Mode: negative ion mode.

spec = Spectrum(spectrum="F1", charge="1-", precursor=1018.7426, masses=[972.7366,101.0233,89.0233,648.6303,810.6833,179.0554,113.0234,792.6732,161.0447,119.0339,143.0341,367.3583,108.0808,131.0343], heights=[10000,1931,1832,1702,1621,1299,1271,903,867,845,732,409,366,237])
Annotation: The ion is C55H104NO15-. Class: Sphingolipids. Retention 12.9 min. Energy setting: 25.
Peak formulas, by exact mass: m/z 972.7366 C54H102NO13- loss of CH2O2 | m/z 810.6833 C48H92NO8- | m/z 792.6732 C48H90NO7- | m/z 648.6303 C42H82NO3- | m/z 367.3583 C24H47O2- | m/z 179.0554 C6H11O6- | m/z 161.0447 C6H9O5- | m/z 143.0341 C6H7O4- | m/z 119.0339 C4H7O4- | m/z 113.0234 C5H5O3- | m/z 101.0233 C4H5O3-

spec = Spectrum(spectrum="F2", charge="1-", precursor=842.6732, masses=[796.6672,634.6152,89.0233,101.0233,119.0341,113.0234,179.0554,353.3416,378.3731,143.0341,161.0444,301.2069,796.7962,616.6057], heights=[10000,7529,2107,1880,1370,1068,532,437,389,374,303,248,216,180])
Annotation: The ion is C48H92NO10-. Retention 12.9 min. Energy setting: 25.
Peak formulas, by exact mass: m/z 796.6672 C47H90NO8- loss of CH2O2 | m/z 634.6152 C41H80NO3- | m/z 353.3416 C23H45O2- | m/z 179.0554 C6H11O6- | m/z 119.0341 C4H7O4- | m/z 113.0234 C5H5O3-

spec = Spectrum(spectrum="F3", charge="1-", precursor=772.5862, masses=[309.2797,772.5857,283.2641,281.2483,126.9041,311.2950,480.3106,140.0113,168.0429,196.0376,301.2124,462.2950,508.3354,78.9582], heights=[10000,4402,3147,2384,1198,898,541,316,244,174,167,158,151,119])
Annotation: Head-group and chain ions give phosphatidylethanolamine: PE 18:0_20:1, C43H84NO8P, [M-H]-. Chain lengths come from the fragments; sn-positions and double-bond positions are open. Retention 12.3 min. Energy setting: 25.
Peak formulas, by exact mass: m/z 772.5857 C43H83NO8P- (precursor) | m/z 311.2950 C20H39O2- | m/z 309.2797 C20H37O2- | m/z 283.2641 C18H35O2- | m/z 281.2483 C18H33O2-

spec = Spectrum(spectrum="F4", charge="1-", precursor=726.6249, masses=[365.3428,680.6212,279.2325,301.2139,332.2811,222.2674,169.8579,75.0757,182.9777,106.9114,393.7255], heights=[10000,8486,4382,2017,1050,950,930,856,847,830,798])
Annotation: The ion is C43H84NO7-. Class: Sphingolipids. Retention 12.1 min. Energy setting: 25.
Peak formulas, by exact mass: m/z 680.6212 C42H82NO5- loss of CH2O2 | m/z 365.3428 C24H45O2- | m/z 332.2811 C18H38NO4- | m/z 279.2325 C18H31O2-

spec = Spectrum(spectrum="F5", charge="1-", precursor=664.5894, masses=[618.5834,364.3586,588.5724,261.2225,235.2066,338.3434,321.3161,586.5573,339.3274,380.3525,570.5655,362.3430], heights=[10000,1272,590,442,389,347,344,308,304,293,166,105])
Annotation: The ion is C41H78NO5-. Class: Fatty Acyls. Retention 12.4 min. Energy setting: 25.
Peak formulas, by exact mass: m/z 618.5834 C40H76NO3- loss of CH2O2 | m/z 588.5724 C39H74NO2- loss of C2H4O3 | m/z 364.3586 C24H46NO- | m/z 261.2225 C18H29O-

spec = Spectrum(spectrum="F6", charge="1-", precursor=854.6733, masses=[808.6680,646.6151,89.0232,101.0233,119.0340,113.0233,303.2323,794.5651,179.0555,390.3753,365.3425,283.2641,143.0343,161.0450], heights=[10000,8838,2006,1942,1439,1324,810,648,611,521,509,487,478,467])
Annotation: The ion is C49H92NO10-. Retention 12.3 min. Energy setting: 25.
Peak formulas, by exact mass: m/z 808.6680 C48H90NO8- loss of CH2O2 | m/z 646.6151 C42H80NO3- | m/z 365.3425 C24H45O2- | m/z 303.2323 C20H31O2- | m/z 283.2641 C18H35O2- | m/z 179.0555 C6H11O6- | m/z 161.0450 C6H9O5- | m/z 143.0343 C6H7O4- | m/z 119.0340 C4H7O4- | m/z 113.0233 C5H5O3- | m/z 101.0233 C4H5O3-

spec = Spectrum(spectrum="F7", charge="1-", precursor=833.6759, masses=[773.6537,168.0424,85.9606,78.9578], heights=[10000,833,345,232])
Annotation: Lipid SM 40:0;O2 (C45H93N2O6P, [M+HCOO]-); chains and positions are not fixed. Retention 12.4 min. Energy setting: 25.
Peak formulas, by exact mass: m/z 773.6537 C44H90N2O6P- loss of C2H4O2 | m/z 168.0424 C4H11NO4P-

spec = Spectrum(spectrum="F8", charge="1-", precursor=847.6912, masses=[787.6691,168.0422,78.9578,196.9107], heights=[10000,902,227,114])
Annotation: Lipid SM 41:0;O2 (C46H95N2O6P, [M+HCOO]-); chains and positions are not fixed. Retention 12.9 min. Energy setting: 25.
Peak formulas, by exact mass: m/z 787.6691 C45H92N2O6P- loss of C2H4O2 | m/z 168.0422 C4H11NO4P-

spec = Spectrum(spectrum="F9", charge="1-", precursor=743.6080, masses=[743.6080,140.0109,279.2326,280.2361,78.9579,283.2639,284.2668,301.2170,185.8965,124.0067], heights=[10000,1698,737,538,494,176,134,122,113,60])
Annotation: Lipid PE-Cer 40:1;O2 (C42H85N2O6P, [M-H]-); chains and positions are not fixed. Retention 12.2 min. Energy setting: 25.
Peak formulas, by exact mass: m/z 743.6080 C42H84N2O6P- (precursor) | m/z 301.2170 C20H29O2- | m/z 283.2639 C18H35O2- | m/z 279.2326 C18H31O2- | m/z 140.0109 C2H7NO4P-

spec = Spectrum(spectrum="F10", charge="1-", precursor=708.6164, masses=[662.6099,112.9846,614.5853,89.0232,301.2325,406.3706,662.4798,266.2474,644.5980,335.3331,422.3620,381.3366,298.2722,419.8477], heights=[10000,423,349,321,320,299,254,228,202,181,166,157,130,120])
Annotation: The ion is C43H82NO6-. Class: Sphingolipids. Retention 12.6 min. Energy setting: 25.
Peak formulas, by exact mass: m/z 662.6099 C42H80NO4- loss of CH2O2

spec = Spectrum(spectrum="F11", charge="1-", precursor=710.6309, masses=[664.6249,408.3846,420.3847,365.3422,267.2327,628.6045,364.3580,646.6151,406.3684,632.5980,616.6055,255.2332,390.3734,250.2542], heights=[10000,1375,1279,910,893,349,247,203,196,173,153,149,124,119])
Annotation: The ion is C43H84NO6-. Class: Sphingolipids. Retention 12.7 min. Energy setting: 25.
Peak formulas, by exact mass: m/z 664.6249 C42H82NO4- loss of CH2O2 | m/z 420.3847 C27H50NO2- | m/z 408.3846 C26H50NO2- | m/z 365.3422 C24H45O2- | m/z 267.2327 C17H31O2-

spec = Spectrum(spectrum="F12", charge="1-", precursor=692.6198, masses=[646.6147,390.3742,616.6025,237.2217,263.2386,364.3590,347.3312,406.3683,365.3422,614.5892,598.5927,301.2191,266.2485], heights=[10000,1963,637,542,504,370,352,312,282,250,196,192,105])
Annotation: The ion is C43H82NO5-. Class: Sphingolipids. Retention 13.3 min. Energy setting: 25.
Peak formulas, by exact mass: m/z 646.6147 C42H80NO3- loss of CH2O2 | m/z 616.6025 C41H78NO2- loss of C2H4O3 | m/z 390.3742 C26H48NO- | m/z 263.2386 C18H31O- | m/z 237.2217 C16H29O-

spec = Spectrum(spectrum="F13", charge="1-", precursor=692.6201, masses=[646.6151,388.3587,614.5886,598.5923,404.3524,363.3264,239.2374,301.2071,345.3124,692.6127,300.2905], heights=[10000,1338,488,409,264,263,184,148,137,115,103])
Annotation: The ion is C43H82NO5-. Class: Sphingolipids. Retention 12.8 min. Energy setting: 25.
Peak formulas, by exact mass: m/z 692.6127 C43H82NO5- (precursor) | m/z 646.6151 C42H80NO3- loss of CH2O2 | m/z 614.5886 C41H76NO2- loss of C2H6O3 | m/z 598.5923 C41H76NO- loss of C2H6O4 | m/z 388.3587 C26H46NO-

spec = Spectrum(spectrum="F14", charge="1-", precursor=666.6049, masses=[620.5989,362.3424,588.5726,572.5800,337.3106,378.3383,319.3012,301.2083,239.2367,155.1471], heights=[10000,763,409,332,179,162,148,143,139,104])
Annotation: The ion is C41H80NO5-. Class: Sphingolipids. Retention 12.6 min. Energy setting: 25.
Peak formulas, by exact mass: m/z 620.5989 C40H78NO3- loss of CH2O2 | m/z 588.5726 C39H74NO2- loss of C2H6O3 | m/z 362.3424 C24H44NO-

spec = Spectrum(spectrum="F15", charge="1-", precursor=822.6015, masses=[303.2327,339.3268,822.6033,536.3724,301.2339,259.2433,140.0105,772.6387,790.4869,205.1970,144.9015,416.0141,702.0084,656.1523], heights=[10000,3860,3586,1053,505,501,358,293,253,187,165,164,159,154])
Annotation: Fragments are those of a phosphatidylethanolamine. Mass fits PE 20:4_22:0, C47H86NO8P, as [M-H]-. Retention 12.3 min. Energy setting: 25.
Peak formulas, by exact mass: m/z 822.6033 C47H85NO8P- (precursor) | m/z 536.3724 C27H55NO7P- | m/z 339.3268 C22H43O2- | m/z 303.2327 C20H31O2- | m/z 259.2433 C19H31-

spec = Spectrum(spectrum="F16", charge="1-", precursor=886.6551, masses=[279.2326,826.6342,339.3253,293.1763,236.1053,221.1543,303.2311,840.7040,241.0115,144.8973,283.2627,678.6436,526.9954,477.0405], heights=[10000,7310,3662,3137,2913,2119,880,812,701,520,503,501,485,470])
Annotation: phosphatidylcholine; PC 18:2_22:0; C48H92NO8P; [M+HCOO]-. Retention 12.3 min. Energy setting: 25.
Peak formulas, by exact mass: m/z 826.6342 C47H89NO8P- loss of C2H4O2 | m/z 293.1763 C17H25O4- | m/z 279.2326 C18H31O2- | m/z 241.0115 C6H10O8P- | m/z 236.1053 C9H19NO4P- | m/z 221.1543 C14H21O2-

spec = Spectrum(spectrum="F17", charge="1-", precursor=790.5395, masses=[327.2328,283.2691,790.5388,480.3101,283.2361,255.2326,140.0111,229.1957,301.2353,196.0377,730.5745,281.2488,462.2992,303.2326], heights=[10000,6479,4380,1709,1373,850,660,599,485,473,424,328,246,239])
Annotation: C45H77NO8P-; most likely C45H78NO8P as [M-H]-. No structure assigned. Class: Glycerophospholipids. Retention 12.2 min. Energy setting: 25.
Peak formulas, by exact mass: m/z 790.5388 C45H77NO8P- (precursor) | m/z 327.2328 C22H31O2- | m/z 255.2326 C16H31O2- | m/z 229.1957 C17H25- | m/z 196.0377 C5H11NO5P- | m/z 140.0111 C2H7NO4P-

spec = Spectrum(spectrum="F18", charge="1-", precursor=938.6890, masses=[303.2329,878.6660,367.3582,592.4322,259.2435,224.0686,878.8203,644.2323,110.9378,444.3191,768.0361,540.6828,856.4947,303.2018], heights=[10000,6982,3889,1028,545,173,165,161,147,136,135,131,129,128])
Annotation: Level 3: PC 20:4_24:0 | C52H96NO8P | [M+HCOO]-. Double-bond positions are not determined. Retention 13.1 min. Energy setting: 25.
Peak formulas, by exact mass: m/z 878.6660 C51H93NO8P- loss of C2H4O2 | m/z 592.4322 C35H60O7-• | m/z 367.3582 C24H47O2- | m/z 303.2329 C20H31O2- | m/z 259.2435 C19H31-

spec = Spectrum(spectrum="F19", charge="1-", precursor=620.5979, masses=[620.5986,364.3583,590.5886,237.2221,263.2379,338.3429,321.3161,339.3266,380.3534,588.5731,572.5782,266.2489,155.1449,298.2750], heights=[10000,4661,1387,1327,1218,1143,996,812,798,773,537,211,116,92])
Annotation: Tentative: Cer 40:1;O2 (C40H79NO3, [M-H]-). Only the total of carbons and double bonds is known. Compound class: ceramide. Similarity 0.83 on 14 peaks. Retention 13.3 min. Energy setting: 25.
Peak formulas, by exact mass: m/z 620.5986 C40H78NO3- (precursor) | m/z 590.5886 C39H76NO2- loss of CH2O | m/z 588.5731 C39H74NO2- loss of CH4O | m/z 572.5782 C39H74NO- loss of CH4O2 | m/z 380.3534 C24H46NO2- | m/z 364.3583 C24H46NO- | m/z 339.3266 C22H43O2- | m/z 338.3429 C22H44NO- | m/z 321.3161 C22H41O- | m/z 298.2750 C18H36NO2- | m/z 263.2379 C18H31O- | m/z 237.2221 C16H29O-

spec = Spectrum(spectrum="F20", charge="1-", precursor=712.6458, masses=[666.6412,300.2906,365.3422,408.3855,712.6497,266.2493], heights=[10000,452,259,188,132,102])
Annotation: The ion is C43H86NO6-. Class: Sphingolipids. Retention 13.1 min. Energy setting: 25.
Peak formulas, by exact mass: m/z 712.6497 C43H86NO6- (precursor) | m/z 666.6412 C42H84NO4- loss of CH2O2 | m/z 300.2906 C18H38NO2-

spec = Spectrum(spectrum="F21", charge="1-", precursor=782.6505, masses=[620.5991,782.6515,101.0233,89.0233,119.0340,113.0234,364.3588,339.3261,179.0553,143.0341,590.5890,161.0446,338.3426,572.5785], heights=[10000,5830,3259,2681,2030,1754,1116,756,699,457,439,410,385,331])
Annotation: Lipid HexCer 40:1;O2 (C46H89NO8, [M-H]-); chains and positions are not fixed. Retention 12.3 min. Energy setting: 25.
Peak formulas, by exact mass: m/z 782.6515 C46H88NO8- (precursor) | m/z 620.5991 C40H78NO3- | m/z 590.5890 C39H76NO2- | m/z 364.3588 C24H46NO- | m/z 339.3261 C22H43O2- | m/z 179.0553 C6H11O6- | m/z 161.0446 C6H9O5- | m/z 143.0341 C6H7O4- | m/z 119.0340 C4H7O4- | m/z 113.0234 C5H5O3-

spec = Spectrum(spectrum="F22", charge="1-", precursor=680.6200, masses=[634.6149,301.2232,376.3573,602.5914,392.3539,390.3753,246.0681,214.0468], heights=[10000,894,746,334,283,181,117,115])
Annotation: The ion is C42H82NO5-. Class: Sphingolipids. Retention 13.1 min. Energy setting: 25.
Peak formulas, by exact mass: m/z 634.6149 C41H80NO3- loss of CH2O2 | m/z 376.3573 C25H46NO-

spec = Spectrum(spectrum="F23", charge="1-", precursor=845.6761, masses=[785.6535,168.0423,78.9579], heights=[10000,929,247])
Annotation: C47H94N2O8P-; most likely C46H93N2O6P as [M+HCOO]-. No structure assigned. Class: Sphingolipids. Retention 12.5 min. Energy setting: 25.
Peak formulas, by exact mass: m/z 785.6535 C45H90N2O6P- loss of C2H4O2 | m/z 168.0423 C4H11NO4P-

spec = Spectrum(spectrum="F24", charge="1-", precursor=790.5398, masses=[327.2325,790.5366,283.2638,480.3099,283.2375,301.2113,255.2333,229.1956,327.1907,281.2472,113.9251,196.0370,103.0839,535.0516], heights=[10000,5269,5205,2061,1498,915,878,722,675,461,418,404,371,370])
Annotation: Fragments are those of a phosphatidylethanolamine. Mass fits PE 18:0_22:6, C45H78NO8P, as [M-H]-. Retention 12.7 min. Energy setting: 25.
Peak formulas, by exact mass: m/z 790.5366 C45H77NO8P- (precursor) | m/z 480.3099 C23H47NO7P- | m/z 327.2325 C22H31O2- | m/z 283.2638 C18H35O2- | m/z 255.2333 C16H31O2- | m/z 229.1956 C17H25- | m/z 196.0370 C5H11NO5P-

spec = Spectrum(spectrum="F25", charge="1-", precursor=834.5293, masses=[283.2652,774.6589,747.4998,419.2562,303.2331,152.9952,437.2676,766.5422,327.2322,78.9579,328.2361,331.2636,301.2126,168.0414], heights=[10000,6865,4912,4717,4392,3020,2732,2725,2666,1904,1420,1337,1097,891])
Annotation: [M-H]- of PS 18:0_22:6, C46H78NO10P (rule-based lipid annotation). Retention 12.7 min. Energy setting: 25.
Peak formulas, by exact mass: m/z 437.2676 C21H42O7P- | m/z 419.2562 C21H40O6P- | m/z 331.2636 C22H35O2- | m/z 327.2322 C22H31O2- | m/z 303.2331 C20H31O2- | m/z 152.9952 C3H6O5P-

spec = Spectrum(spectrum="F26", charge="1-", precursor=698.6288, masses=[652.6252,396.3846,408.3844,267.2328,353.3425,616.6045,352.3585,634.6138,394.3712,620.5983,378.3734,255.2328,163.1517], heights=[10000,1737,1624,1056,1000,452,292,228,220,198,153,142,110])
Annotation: The ion is C42H84NO6-. Class: Sphingolipids. Retention 13.3 min. Energy setting: 25.
Peak formulas, by exact mass: m/z 652.6252 C41H82NO4- loss of CH2O2 | m/z 616.6045 C41H78NO2- loss of CH6O4 | m/z 408.3844 C26H50NO2- | m/z 396.3846 C25H50NO2- | m/z 353.3425 C23H45O2- | m/z 267.2328 C17H31O2-

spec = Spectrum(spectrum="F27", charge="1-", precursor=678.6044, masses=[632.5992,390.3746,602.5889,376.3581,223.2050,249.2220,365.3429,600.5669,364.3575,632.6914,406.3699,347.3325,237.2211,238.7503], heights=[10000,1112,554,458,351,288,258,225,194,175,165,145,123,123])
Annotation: The ion is C42H80NO5-. Class: Sphingolipids. Retention 12.8 min. Energy setting: 25.
Peak formulas, by exact mass: m/z 632.5992 C41H78NO3- loss of CH2O2 | m/z 602.5889 C40H76NO2- loss of C2H4O3 | m/z 390.3746 C26H48NO- | m/z 376.3581 C25H46NO-

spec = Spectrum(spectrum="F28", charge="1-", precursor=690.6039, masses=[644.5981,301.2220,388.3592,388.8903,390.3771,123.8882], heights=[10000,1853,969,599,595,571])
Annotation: The ion is C43H80NO5-. Class: Sphingolipids. Retention 13.0 min. Energy setting: 25.
Peak formulas, by exact mass: m/z 644.5981 C42H78NO3- loss of CH2O2 | m/z 388.3592 C26H46NO-

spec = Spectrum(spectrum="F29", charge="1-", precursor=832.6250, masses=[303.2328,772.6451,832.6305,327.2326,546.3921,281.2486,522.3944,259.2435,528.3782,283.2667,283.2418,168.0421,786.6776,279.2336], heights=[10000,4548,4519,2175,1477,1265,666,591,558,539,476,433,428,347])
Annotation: C49H87NO7P-; most likely C49H88NO7P as [M-H]-. No structure assigned. Class: Glycerophospholipids. Retention 12.8 min. Energy setting: 25.
Peak formulas, by exact mass: m/z 832.6305 C49H87NO7P- (precursor) | m/z 546.3921 C29H57NO6P- | m/z 522.3944 C34H52NO3- | m/z 327.2326 C22H31O2- | m/z 303.2328 C20H31O2- | m/z 281.2486 C18H33O2- | m/z 259.2435 C19H31- | m/z 168.0421 C4H11NO4P-

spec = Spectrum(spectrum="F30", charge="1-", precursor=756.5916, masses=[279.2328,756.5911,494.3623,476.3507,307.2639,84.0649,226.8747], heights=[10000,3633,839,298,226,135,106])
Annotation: C43H83NO7P-; most likely C43H84NO7P as [M-H]-. No structure assigned. Class: Glycerophospholipids. Retention 12.2 min. Energy setting: 25.
Peak formulas, by exact mass: m/z 756.5911 C43H83NO7P- (precursor) | m/z 494.3623 C25H53NO6P- | m/z 279.2328 C18H31O2-

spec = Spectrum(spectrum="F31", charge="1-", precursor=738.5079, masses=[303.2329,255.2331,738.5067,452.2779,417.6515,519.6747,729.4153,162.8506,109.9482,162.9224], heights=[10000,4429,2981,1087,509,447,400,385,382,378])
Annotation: C41H73NO8P-; most likely C41H74NO8P as [M-H]-. No structure assigned. Class: Glycerophospholipids. Retention 12.1 min. Energy setting: 25.
Peak formulas, by exact mass: m/z 738.5067 C41H73NO8P- (precursor) | m/z 452.2779 C21H43NO7P- | m/z 303.2329 C20H31O2- | m/z 255.2331 C16H31O2-

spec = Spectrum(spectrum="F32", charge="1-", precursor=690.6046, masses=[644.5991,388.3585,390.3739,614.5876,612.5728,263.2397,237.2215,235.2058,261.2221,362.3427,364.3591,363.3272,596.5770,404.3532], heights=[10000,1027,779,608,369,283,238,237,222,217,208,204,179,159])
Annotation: The ion is C43H80NO5-. Retention 12.3 min. Energy setting: 25.
Peak formulas, by exact mass: m/z 644.5991 C42H78NO3- loss of CH2O2 | m/z 614.5876 C41H76NO2- loss of C2H4O3 | m/z 390.3739 C26H48NO- | m/z 388.3585 C26H46NO-

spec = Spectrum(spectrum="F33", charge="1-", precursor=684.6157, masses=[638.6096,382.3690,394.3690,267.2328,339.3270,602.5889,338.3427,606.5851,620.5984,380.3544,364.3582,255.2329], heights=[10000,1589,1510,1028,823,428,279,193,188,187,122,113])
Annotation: The ion is C41H82NO6-. Class: Sphingolipids. Retention 12.8 min. Energy setting: 25.
Peak formulas, by exact mass: m/z 638.6096 C40H80NO4- loss of CH2O2 | m/z 602.5889 C40H76NO2- loss of CH6O4 | m/z 394.3690 C25H48NO2- | m/z 382.3690 C24H48NO2- | m/z 339.3270 C22H43O2- | m/z 267.2328 C17H31O2-

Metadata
Organism: Mus musculus
Mass spectrometer: Thermo Q Exactive Plus Orbitrap
Preparation in this study: Liver lipids extracted by MTBE/methanol/water, dried under nitrogen; reversed-phase C18 UPLC; Q Exactive Plus, positive and negative ESI, MS1 200-1800, HCD MS2; LipidSearch identification.
Run details: time: 3 h NAC; method: negative mode, reversed phase C18; treatment: 24 h fasting then N-acetylcysteine; genotype: wild type; material: liver
Title: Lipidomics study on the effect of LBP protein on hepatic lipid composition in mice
